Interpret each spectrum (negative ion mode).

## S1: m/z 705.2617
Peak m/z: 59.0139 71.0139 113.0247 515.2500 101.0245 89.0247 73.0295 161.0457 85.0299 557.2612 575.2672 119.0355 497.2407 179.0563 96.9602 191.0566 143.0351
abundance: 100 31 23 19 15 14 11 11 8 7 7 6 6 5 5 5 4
ann: [C2H3O2-] [C3H3O2-] [C5H5O3-] [C25H39O11-] [C4H5O3-] [C3H5O3-] [C3H5O2-] [C6H9O5-] [C4H5O2-] [C27H41O12-] - [C4H7O4-] [C25H37O10-] [C6H11O6-] - [C7H11O6-] [C6H7O4-]
Call: Ion formula C31H45O18-; adduct and structure open. (p = 0.96). Energy setting: 27.5.

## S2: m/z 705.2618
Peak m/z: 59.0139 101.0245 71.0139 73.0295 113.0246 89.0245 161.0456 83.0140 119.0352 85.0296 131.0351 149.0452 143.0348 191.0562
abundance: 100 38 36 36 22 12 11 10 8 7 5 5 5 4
ann: [C2H3O2-] [C4H5O3-] [C3H3O2-] [C3H5O2-] [C5H5O3-] [C3H5O3-] [C6H9O5-] [C4H3O2-] [C4H7O4-] [C4H5O2-] [C5H7O4-] [C5H9O5-] [C6H7O4-] [C7H11O6-]
Call: Ion formula C31H45O18-; adduct and structure open. (p = 0.96). Energy setting: 27.5.

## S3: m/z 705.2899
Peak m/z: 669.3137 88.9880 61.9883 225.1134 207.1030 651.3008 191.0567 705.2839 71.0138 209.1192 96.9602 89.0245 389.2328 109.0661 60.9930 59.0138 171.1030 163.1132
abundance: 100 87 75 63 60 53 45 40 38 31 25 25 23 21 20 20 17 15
ann: [C33H40F3N8O4-] [C2HO4-] - - - [C33H41ClFN8O3-] - [precursor] [C3H3O2-] - - [C3H5O3-] - [C7H9O-] [CHO3-] [C2H3O2-] [C9H15O3-] [C11H15O-]
Call: Level 4: C33H41ClF3N8O4-. Energy setting: 27.5.

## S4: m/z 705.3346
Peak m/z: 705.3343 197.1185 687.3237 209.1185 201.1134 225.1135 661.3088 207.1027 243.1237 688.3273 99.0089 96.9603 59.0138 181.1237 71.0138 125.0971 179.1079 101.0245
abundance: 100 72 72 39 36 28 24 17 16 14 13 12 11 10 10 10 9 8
ann: [precursor] [C11H17O3-] [C33H51O15-] [C12H17O3-] [C10H17O4-] [C12H17O4-] [C31H49O15-] [C12H15O3-] [C12H19O5-] - [C4H3O3-] - [C2H3O2-] [C11H17O2-] [C3H3O2-] [C8H13O-] [C11H15O2-] [C4H5O3-]
Call: Best ion formula, uncertain: C33H53O16-. (p = 0.77). Energy setting: 27.5.

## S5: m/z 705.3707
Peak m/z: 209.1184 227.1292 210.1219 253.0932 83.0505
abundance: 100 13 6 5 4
ann: [C12H17O3-] [C12H19O4-] - [C9H17O8-] [C5H7O-]
Call: Best ion formula, uncertain: C34H57O15-. (p = 0.51). Energy setting: 27.5.

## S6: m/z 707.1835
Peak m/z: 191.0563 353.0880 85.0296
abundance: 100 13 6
ann: [C7H11O6-] [C16H17O9-] [C4H5O2-]
Call: Ion formula C32H35O18-; adduct and structure open. (p = 1.00). Energy setting: 27.5.
Candidates for C16H18O9 [2M-H]-, with the chance of each: 30% Chlorogenic Acid, O=C(C=Cc1ccc(O)c(O)c1)OC1CC(O)(C(=O)O)CC(O)C1O | 70% something else

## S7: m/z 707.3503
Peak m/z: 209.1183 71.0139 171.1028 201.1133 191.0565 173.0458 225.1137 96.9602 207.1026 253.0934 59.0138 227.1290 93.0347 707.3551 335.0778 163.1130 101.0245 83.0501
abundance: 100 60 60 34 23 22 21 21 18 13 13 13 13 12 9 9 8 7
ann: [C12H17O3-] [C3H3O2-] [C9H15O3-] [C10H17O4-] [C7H11O6-] [C7H9O5-] [C12H17O4-] - [C12H15O3-] [C9H17O8-] [C2H3O2-] [C12H19O4-] [C6H5O-] [precursor] [C16H15O8-] [C11H15O-] [C4H5O3-] [C5H7O-]
Call: Ion formula C33H55O16-; adduct and structure open. (p = 0.93). Energy setting: 27.5.

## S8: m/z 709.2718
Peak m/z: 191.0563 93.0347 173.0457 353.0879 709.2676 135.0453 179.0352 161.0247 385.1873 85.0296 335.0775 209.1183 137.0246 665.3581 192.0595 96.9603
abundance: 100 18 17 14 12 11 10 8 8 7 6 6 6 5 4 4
ann: [C7H11O6-] [C6H5O-] [C7H9O5-] [C16H17O9-] [precursor] [C8H7O2-] [C9H7O4-] [C9H5O3-] [C19H29O8-] [C4H5O2-] [C16H15O8-] [C12H17O3-] [C7H5O3-] - - -
Call: Ion formula C34H45O16-; adduct and structure open. (p = 0.99). Energy setting: 27.5.

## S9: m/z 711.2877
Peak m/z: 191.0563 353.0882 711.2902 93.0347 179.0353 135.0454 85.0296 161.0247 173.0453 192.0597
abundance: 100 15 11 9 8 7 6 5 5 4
ann: [C7H11O6-] [C16H17O9-] [precursor] [C6H5O-] [C9H7O4-] [C8H7O2-] [C4H5O2-] [C9H5O3-] [C7H9O5-] -
Call: Ion formula C34H47O16-; adduct and structure open. (p = 0.90). Energy setting: 27.5.

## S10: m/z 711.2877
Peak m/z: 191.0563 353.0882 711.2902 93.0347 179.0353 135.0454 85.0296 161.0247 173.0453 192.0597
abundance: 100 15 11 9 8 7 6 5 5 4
ann: [C7H11O6-] [C16H17O9-] [precursor] [C6H5O-] [C9H7O4-] [C8H7O2-] [C4H5O2-] [C9H5O3-] [C7H9O5-] -
Call: Ion formula C34H47O16-; adduct and structure open. (p = 0.90). Energy setting: 27.5.

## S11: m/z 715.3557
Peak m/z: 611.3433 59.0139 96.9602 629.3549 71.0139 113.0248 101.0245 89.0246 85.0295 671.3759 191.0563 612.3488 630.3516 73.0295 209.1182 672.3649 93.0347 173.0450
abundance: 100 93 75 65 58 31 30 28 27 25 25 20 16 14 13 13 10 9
ann: [C32H51O11-] [C2H3O2-] - [C32H53O12-] [C3H3O2-] [C5H5O3-] [C4H5O3-] [C3H5O3-] [C4H5O2-] - [C7H11O6-] - - [C3H5O2-] [C12H17O3-] - [C6H5O-] [C7H9O5-]
Call: Likely formula C35H56O15 ([M-H]-, ion C35H55O15-). (p = 0.95). Energy setting: 27.5.

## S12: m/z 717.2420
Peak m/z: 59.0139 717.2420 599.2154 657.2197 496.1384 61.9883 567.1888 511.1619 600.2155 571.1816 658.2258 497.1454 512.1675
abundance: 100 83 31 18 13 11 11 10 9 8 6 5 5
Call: No confident match or formula. Energy setting: 27.5.

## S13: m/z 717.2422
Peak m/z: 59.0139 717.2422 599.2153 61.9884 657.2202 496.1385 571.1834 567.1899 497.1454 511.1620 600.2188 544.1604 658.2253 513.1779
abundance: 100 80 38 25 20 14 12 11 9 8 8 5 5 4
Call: No annotation. Energy setting: 27.5.

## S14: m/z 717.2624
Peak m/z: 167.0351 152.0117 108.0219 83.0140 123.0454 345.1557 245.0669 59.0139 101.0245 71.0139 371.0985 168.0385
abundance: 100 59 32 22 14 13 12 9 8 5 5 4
ann: [C8H7O4-] [C7H4O4-•] [C6H4O2-•] [C4H3O2-] [C7H7O2-] [C16H25O8-] [C10H13O7-] [C2H3O2-] [C4H5O3-] [C3H3O2-] [C16H19O10-] -
Call: Formula only (level 4): ion C32H45O18-; adduct uncertain. Energy setting: 27.5.

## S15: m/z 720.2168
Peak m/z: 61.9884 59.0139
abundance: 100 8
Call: No annotation. Energy setting: 27.5.

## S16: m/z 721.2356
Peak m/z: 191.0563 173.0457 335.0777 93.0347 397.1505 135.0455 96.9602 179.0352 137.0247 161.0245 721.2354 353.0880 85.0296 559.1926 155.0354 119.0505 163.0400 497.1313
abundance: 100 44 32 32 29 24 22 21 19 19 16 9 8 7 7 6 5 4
ann: [C7H11O6-] [C7H9O5-] [C16H15O8-] [C6H5O-] [C19H25O9-] [C8H7O2-] - [C9H7O4-] [C7H5O3-] [C9H5O3-] [precursor] [C16H17O9-] [C4H5O2-] - [C7H7O4-] [C8H7O-] [C9H7O3-] [C22H25O13-]
Call: Likely formula C34H42O17 ([M-H]-, ion C34H41O17-). (p = 0.95). Energy setting: 27.5.

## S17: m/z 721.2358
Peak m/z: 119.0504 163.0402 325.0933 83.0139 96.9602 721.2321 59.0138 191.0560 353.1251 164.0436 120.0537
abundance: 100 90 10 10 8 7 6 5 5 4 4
ann: [C8H7O-] [C9H7O3-] [C15H17O8-] [C4H3O2-] - [precursor] [C2H3O2-] [C7H11O6-] [C17H21O8-] - -
Call: Likely formula C34H42O17 ([M-H]-, ion C34H41O17-). (p = 0.83). Energy setting: 27.5.

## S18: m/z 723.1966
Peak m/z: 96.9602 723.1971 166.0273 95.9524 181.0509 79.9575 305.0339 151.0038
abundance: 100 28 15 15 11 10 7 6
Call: Unknown. Energy setting: 27.5.

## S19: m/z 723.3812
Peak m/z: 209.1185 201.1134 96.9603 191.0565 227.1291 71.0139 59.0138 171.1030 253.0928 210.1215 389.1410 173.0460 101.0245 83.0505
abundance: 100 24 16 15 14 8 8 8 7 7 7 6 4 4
ann: [C12H17O3-] [C10H17O4-] - [C7H11O6-] [C12H19O4-] [C3H3O2-] [C2H3O2-] [C9H15O3-] [C9H17O8-] - [C24H21O5-] [C7H9O5-] [C4H5O3-] [C5H7O-]
Call: Best ion formula, uncertain: C34H59O16-. (p = 0.75). Energy setting: 27.5.

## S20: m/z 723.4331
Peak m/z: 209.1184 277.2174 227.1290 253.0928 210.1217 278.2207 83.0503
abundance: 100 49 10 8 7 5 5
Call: No confident match or formula. Energy setting: 27.5.

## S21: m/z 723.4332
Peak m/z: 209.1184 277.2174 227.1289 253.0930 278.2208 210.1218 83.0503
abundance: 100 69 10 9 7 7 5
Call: Not annotated. Energy setting: 27.5.

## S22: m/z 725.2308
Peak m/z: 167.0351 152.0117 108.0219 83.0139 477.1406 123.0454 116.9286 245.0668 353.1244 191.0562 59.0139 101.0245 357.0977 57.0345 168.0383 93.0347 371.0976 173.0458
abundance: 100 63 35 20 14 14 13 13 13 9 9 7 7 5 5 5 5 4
ann: [C8H7O4-] [C7H4O4-•] [C6H4O2-•] [C4H3O2-] [C23H25O11-] [C7H7O2-] - [C10H13O7-] [C17H21O8-] [C7H11O6-] [C2H3O2-] [C4H5O3-] [C19H17O7-] [C3H5O-] - [C6H5O-] - [C7H9O5-]
Call: Likely formula C33H42O18 ([M-H]-, ion C33H41O18-). (p = 0.72). Energy setting: 27.5.

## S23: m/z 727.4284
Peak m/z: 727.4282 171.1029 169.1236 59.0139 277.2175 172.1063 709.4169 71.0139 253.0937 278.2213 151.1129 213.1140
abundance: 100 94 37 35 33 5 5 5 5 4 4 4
ann: [precursor] [C9H15O3-] [C10H17O2-] [C2H3O2-] [C18H29O2-] - [C38H61O12-] [C3H3O2-] [C9H17O8-] - [C10H15O-] [C11H17O4-]
Call: Ion formula C38H63O13-; adduct and structure open. (p = 0.91). Energy setting: 27.5.

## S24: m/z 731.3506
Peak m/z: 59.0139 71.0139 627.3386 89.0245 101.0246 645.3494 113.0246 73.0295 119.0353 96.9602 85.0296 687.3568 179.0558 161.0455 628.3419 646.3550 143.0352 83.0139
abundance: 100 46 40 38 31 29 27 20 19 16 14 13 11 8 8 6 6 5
ann: [C2H3O2-] [C3H3O2-] [C32H51O12-] [C3H5O3-] [C4H5O3-] [C32H53O13-] [C5H5O3-] [C3H5O2-] [C4H7O4-] - [C4H5O2-] - [C6H11O6-] [C6H9O5-] - - [C6H7O4-] [C4H3O2-]
Call: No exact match. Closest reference: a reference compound, C=C1C(OC2OC(CO)C(O)C(O)C2O)CC2C(C)(C)C(O)CCC2(C)C1CCC(C)=CCOC(=O)CC(=O)O ([M-H]- 569.2967), shifted by +162.0528 (+C6H10O5). So [M-H]- of C35H56O16. Most simply a hexose added (glycoside), position undetermined. The scaffold is a hypothesis. Energy setting: 27.5.

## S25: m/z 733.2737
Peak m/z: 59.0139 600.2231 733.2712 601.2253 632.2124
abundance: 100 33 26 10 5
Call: No annotation. Energy setting: 27.5.

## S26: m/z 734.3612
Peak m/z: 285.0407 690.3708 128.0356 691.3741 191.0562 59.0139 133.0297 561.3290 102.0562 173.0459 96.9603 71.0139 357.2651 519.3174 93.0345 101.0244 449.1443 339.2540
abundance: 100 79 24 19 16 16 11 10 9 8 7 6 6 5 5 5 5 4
ann: [C15H9O6-] [C33H56NO14-] [C5H6NO3-] - [C7H11O6-] [C2H3O2-] [C8H5O2-] [C28H49O11-] [C4H8NO2-] [C7H9O5-] - [C3H3O2-] [C20H37O5-] [C26H47O10-] [C6H5O-] [C4H5O3-] - [C20H35O4-]
Call: Formula only (level 4): ion C34H56NO16-; adduct uncertain. Energy setting: 27.5.

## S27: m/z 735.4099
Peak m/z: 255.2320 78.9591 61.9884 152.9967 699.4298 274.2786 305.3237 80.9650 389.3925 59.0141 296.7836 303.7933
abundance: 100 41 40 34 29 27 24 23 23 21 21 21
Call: Not annotated. Energy setting: 27.5.

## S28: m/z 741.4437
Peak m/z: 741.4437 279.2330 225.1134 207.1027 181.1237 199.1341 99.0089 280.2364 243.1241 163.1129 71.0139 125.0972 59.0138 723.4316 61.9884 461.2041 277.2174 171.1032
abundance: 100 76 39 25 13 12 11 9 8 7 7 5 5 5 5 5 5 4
ann: [precursor] [C18H31O2-] [C12H17O4-] [C12H15O3-] [C11H17O2-] [C11H19O3-] [C4H3O3-] - [C12H19O5-] [C11H15O-] [C3H3O2-] [C8H13O-] [C2H3O2-] - - [C21H33O11-] [C18H29O2-] [C9H15O3-]
Call: Likely formula C39H66O13 ([M-H]-, ion C39H65O13-). (p = 0.96). Energy setting: 27.5.

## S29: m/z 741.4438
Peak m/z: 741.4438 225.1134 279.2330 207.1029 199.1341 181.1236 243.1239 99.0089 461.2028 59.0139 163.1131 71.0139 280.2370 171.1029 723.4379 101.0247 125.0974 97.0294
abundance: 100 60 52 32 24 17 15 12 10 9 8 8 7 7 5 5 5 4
ann: [precursor] [C12H17O4-] [C18H31O2-] [C12H15O3-] [C11H19O3-] [C11H17O2-] [C12H19O5-] [C4H3O3-] [C21H33O11-] [C2H3O2-] [C11H15O-] [C3H3O2-] - [C9H15O3-] - [C4H5O3-] [C8H13O-] [C5H5O2-]
Call: Likely formula C39H66O13 ([M-H]-, ion C39H65O13-). (p = 0.96). Energy setting: 27.5.

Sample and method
Organism listed for the study: Juncus setchuensis
MS platform: Q Exactive
Project: Reference metabolome of Juncus setchuensis, several tissues, redundant spectra removed
